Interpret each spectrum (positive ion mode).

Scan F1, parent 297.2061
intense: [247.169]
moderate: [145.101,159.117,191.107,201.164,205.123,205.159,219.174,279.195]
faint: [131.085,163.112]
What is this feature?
Ion formula C17H29O4+; adduct and structure open. Confidence 1.00. Eluted at 549 s.
Fragment ions: 145.101: C11H13+ (loss of C6H16O4); 159.117: C12H15+ (loss of C5H14O4); 201.164: C15H21+ (loss of C2H8O4); 205.159: C14H21O+ (loss of C3H8O3); 219.174: C15H23O+ (loss of C2H6O3); 247.169: C16H23O2+ (loss of CH6O2); 279.195: C17H27O3+ (loss of H2O)

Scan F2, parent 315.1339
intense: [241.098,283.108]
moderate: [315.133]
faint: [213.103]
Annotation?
Ion C17H19N2O4+, likely [M+H]+ of C17H18N2O4; structure open. Confidence 0.87. Eluted at 549 s.
Fragment ions: 213.103: C13H13N2O+ (loss of C4H6O3); 241.098: C14H13N2O2+ (loss of C3H6O2); 283.108: C16H15N2O3+ (loss of CH4O); 315.133: C17H19N2O4+ precursor

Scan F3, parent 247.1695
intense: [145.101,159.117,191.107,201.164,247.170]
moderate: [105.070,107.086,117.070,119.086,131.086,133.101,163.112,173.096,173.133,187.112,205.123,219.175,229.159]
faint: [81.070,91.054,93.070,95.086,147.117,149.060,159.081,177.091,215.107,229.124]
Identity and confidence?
Ion formula C16H23O2+; adduct and structure open. Confidence 1.00. Eluted at 550 s.
Fragment ions: 81.070: C6H9+ (loss of C10H14O2); 91.054: C7H7+ (loss of C9H16O2); 93.070: C7H9+ (loss of C9H14O2); 95.086: C7H11+ (loss of C9H12O2); 105.070: C8H9+ (loss of C8H14O2); 107.086: C8H11+ (loss of C8H12O2); 117.070: C9H9+ (loss of C7H14O2); 119.086: C9H11+ (loss of C7H12O2); 131.086: C10H11+ (loss of C6H12O2); 133.101: C10H13+ (loss of C6H10O2); 145.101: C11H13+ (loss of C5H10O2); 147.117: C11H15+ (loss of C5H8O2); 149.060: C9H9O2+ (loss of C7H14); 159.081: C11H11O+ (loss of C5H12O); 159.117: C12H15+ (loss of C4H8O2); 163.112: C11H15O+ (loss of C5H8O); 173.096: C12H13O+ (loss of C4H10O); 173.133: C13H17+ (loss of C3H6O2); 177.091: C11H13O2+ (loss of C5H10); 187.112: C13H15O+ (loss of C3H8O); 191.107: C12H15O2+ (loss of C4H8); 201.164: C15H21+ (loss of CH2O2); 205.123: C13H17O2+ (loss of C3H6); 219.175: C15H23O+ (loss of CO); 229.159: C16H21O+ (loss of H2O); 247.170: C16H23O2+ precursor

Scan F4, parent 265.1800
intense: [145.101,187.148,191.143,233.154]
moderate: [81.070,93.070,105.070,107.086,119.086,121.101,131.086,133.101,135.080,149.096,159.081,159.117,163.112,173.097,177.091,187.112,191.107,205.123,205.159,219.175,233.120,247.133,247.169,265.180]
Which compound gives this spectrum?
Ion C16H25O3+, likely [M+H]+ of C16H24O3; structure open. Confidence 0.87. Eluted at 551 s.
Fragment ions: 81.070: C6H9+ (loss of C10H16O3); 93.070: C7H9+ (loss of C9H16O3); 105.070: C8H9+ (loss of C8H16O3); 107.086: C8H11+ (loss of C8H14O3); 119.086: C9H11+ (loss of C7H14O3); 121.101: C9H13+ (loss of C7H12O3); 131.086: C10H11+ (loss of C6H14O3); 133.101: C10H13+ (loss of C6H12O3); 135.080: C9H11O+ (loss of C7H14O2); 145.101: C11H13+ (loss of C5H12O3); 149.096: C10H13O+ (loss of C6H12O2); 159.117: C12H15+ (loss of C4H10O3); 163.112: C11H15O+ (loss of C5H10O2); 177.091: C11H13O2+ (loss of C5H12O); 187.112: C13H15O+ (loss of C3H10O2); 187.148: C14H19+ (loss of C2H6O3); 191.107: C12H15O2+ (loss of C4H10O); 191.143: C13H19O+ (loss of C3H6O2); 205.123: C13H17O2+ (loss of C3H8O); 205.159: C14H21O+ (loss of C2H4O2); 219.175: C15H23O+ (loss of CH2O2); 233.154: C15H21O2+ (loss of CH4O); 247.169: C16H23O2+ (loss of H2O); 265.180: C16H25O3+ precursor

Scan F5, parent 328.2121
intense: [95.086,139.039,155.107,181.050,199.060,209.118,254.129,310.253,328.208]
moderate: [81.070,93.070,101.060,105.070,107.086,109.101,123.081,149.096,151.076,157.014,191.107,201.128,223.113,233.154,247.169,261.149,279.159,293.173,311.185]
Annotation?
Ion C17H30NO5+, likely [M+NH4]+ of C17H26O5; structure open. Confidence 0.98. Eluted at 551 s.
Fragment ions: 81.070: C6H9+; 93.070: C7H9+; 95.086: C7H11+; 101.060: C5H9O2+; 105.070: C8H9+; 107.086: C8H11+; 109.101: C8H13+; 123.081: C8H11O+; 139.039: C7H7O3+ (loss of C10H23NO2); 149.096: C10H13O+ (loss of C7H17NO4); 151.076: C9H11O2+ (loss of C8H19NO3); 155.107: C9H15O2+ (loss of C8H15NO3); 157.014: C6H5O5+ (loss of C11H25N); 199.060: C9H11O5+ (loss of C8H19N); 201.128: C14H17O+ (loss of C3H13NO4); 209.118: C12H17O3+ (loss of C5H13NO2); 233.154: C15H21O2+ (loss of C2H9NO3); 247.169: C16H23O2+ (loss of CH7NO3); 261.149: C16H21O3+ (loss of CH9NO2); 279.159: C16H23O4+ (loss of CH7NO); 311.185: C17H27O5+ (loss of NH3); 328.208: C17H30NO5+ precursor

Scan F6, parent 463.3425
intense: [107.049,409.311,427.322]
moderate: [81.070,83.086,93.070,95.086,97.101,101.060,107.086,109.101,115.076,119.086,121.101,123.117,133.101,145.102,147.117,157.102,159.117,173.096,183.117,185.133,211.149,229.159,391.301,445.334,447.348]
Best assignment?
Ion formula C28H47O5+; adduct and structure open. Class: Steroids and steroid derivatives. Confidence 1.00. Eluted at 553 s.
Fragment ions: 81.070: C6H9+; 83.086: C6H11+; 93.070: C7H9+; 95.086: C7H11+; 97.101: C7H13+; 101.060: C5H9O2+; 107.049: C7H7O+; 107.086: C8H11+; 109.101: C8H13+; 115.076: C6H11O2+; 119.086: C9H11+; 121.101: C9H13+; 123.117: C9H15+; 133.101: C10H13+; 145.102: C11H13+; 147.117: C11H15+; 157.102: C12H13+; 159.117: C12H15+; 173.096: C12H13O+; 183.117: C14H15+; 185.133: C14H17+; 211.149: C16H19+; 229.159: C16H21O+; 391.301: C28H39O+ (loss of H8O4); 409.311: C28H41O2+ (loss of 3 H2O); 427.322: C28H43O3+ (loss of 2 H2O)

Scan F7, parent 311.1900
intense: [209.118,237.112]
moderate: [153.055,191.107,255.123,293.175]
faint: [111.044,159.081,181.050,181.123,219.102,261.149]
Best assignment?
Not annotated. Eluted at 554 s.

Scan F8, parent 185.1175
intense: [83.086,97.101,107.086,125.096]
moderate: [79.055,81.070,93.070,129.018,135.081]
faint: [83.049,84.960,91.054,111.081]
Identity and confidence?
Ion formula C10H17O3+; adduct and structure open. Confidence 1.00. Eluted at 555 s.
Fragment ions: 79.055: C6H7+ (loss of C4H10O3); 81.070: C6H9+ (loss of C4H8O3); 83.086: C6H11+ (loss of C4H6O3); 93.070: C7H9+ (loss of C3H8O3); 97.101: C7H13+ (loss of C3H4O3); 107.086: C8H11+ (loss of C2H6O3); 111.081: C7H11O+ (loss of C3H6O2); 125.096: C8H13O+ (loss of C2H4O2); 135.081: C9H11O+ (loss of CH6O2)

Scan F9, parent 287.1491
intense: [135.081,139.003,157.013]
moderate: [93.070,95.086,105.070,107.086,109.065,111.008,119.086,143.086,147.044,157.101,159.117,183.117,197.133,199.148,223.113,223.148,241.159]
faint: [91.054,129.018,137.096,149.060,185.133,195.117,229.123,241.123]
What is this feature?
Ion formula C14H23O6+; adduct and structure open. This ion alone may not settle the call. Confidence 0.94. Eluted at 556 s.
Fragment ions: 91.054: C7H7+ (loss of C7H16O6); 93.070: C7H9+ (loss of C7H14O6); 95.086: C7H11+ (loss of C7H12O6); 105.070: C8H9+ (loss of C6H14O6); 107.086: C8H11+ (loss of C6H12O6); 109.065: C7H9O+ (loss of C7H14O5); 111.008: C5H3O3+ (loss of C9H20O3); 119.086: C9H11+ (loss of C5H12O6); 129.018: C5H5O4+ (loss of C9H18O2); 135.081: C9H11O+ (loss of C5H12O5); 143.086: C11H11+ (loss of C3H12O6); 147.044: C9H7O2+ (loss of C5H16O4); 149.060: C9H9O2+ (loss of C5H14O4); 157.013: C6H5O5+ (loss of C8H18O); 157.101: C12H13+ (loss of C2H10O6); 159.117: C12H15+ (loss of C2H8O6)

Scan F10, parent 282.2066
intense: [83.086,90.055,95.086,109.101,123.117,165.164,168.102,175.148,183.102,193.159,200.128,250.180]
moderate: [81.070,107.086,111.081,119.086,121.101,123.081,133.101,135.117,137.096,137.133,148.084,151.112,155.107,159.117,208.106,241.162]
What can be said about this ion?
Ion formula C16H28NO3+; adduct and structure open. Class: Carboxylic acids and derivatives. Confidence 1.00. Eluted at 556 s.
Fragment ions: 81.070: C6H9+; 83.086: C6H11+ (loss of C10H17NO3); 90.055: C3H8NO2+ (loss of C13H20O); 95.086: C7H11+ (loss of C9H17NO3); 107.086: C8H11+ (loss of C8H17NO3); 109.101: C8H13+ (loss of C8H15NO3); 111.081: C7H11O+ (loss of C9H17NO2); 119.086: C9H11+ (loss of C7H17NO3); 121.101: C9H13+ (loss of C7H15NO3); 123.081: C8H11O+ (loss of C8H17NO2); 123.117: C9H15+ (loss of C7H13NO3); 133.101: C10H13+ (loss of C6H15NO3); 135.117: C10H15+ (loss of C6H13NO3); 137.096: C9H13O+ (loss of C7H15NO2); 137.133: C10H17+ (loss of C6H11NO3); 151.112: C10H15O+ (loss of C6H13NO2); 155.107: C9H15O2+ (loss of C7H13NO); 165.164: C12H21+ (loss of C4H7NO3); 168.102: C9H14NO2+ (loss of C7H14O); 175.148: C13H19+ (loss of C3H9NO3); 183.102: C10H15O3+ (loss of C6H13N); 193.159: C13H21O+ (loss of C3H7NO2); 200.128: C10H18NO3+ (loss of C6H10); 250.180: C15H24NO2+ (loss of CH4O)

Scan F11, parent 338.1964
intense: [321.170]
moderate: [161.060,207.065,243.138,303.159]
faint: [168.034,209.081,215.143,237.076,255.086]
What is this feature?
Ion C18H28NO5+, likely [M+NH4]+ of C18H24O5; structure open. Confidence 0.99. Eluted at 558 s.
Fragment ions: 161.060: C10H9O2+ (loss of C8H19NO3); 207.065: C11H11O4+ (loss of C7H17NO); 215.143: C15H19O+ (loss of C3H9NO4); 243.138: C16H19O2+ (loss of C2H9NO3); 303.159: C18H23O4+ (loss of H2O + NH3); 321.170: C18H25O5+ (loss of NH3)

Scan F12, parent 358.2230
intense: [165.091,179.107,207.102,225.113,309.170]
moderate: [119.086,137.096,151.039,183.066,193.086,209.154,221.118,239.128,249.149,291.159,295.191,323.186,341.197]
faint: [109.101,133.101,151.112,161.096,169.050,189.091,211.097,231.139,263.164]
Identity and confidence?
Ion C18H32NO6+, likely [M+NH4]+ of C18H28O6; structure open. Confidence 0.99. Eluted at 559 s.
Fragment ions: 109.101: C8H13+; 119.086: C9H11+; 137.096: C9H13O+; 151.039: C8H7O3+; 165.091: C10H13O2+ (loss of C8H19NO4); 179.107: C11H15O2+ (loss of C7H17NO4); 183.066: C9H11O4+ (loss of C9H21NO2); 189.091: C12H13O2+ (loss of C6H19NO4); 193.086: C11H13O3+ (loss of C7H19NO3); 209.154: C13H21O2+ (loss of C5H11NO4); 225.113: C12H17O4+ (loss of C6H15NO2); 239.128: C13H19O4+ (loss of C5H13NO2); 249.149: C15H21O3+ (loss of C3H11NO3); 263.164: C16H23O3+ (loss of C2H9NO3); 291.159: C17H23O4+ (loss of CH9NO2); 295.191: C17H27O4+ (loss of CH5NO2); 309.170: C17H25O5+ (loss of CH7NO); 323.186: C18H27O5+ (loss of H2O + NH3); 341.197: C18H29O6+ (loss of NH3)

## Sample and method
Source given for the study: environmental samples
Mass spectrometer: Q Exactive
Run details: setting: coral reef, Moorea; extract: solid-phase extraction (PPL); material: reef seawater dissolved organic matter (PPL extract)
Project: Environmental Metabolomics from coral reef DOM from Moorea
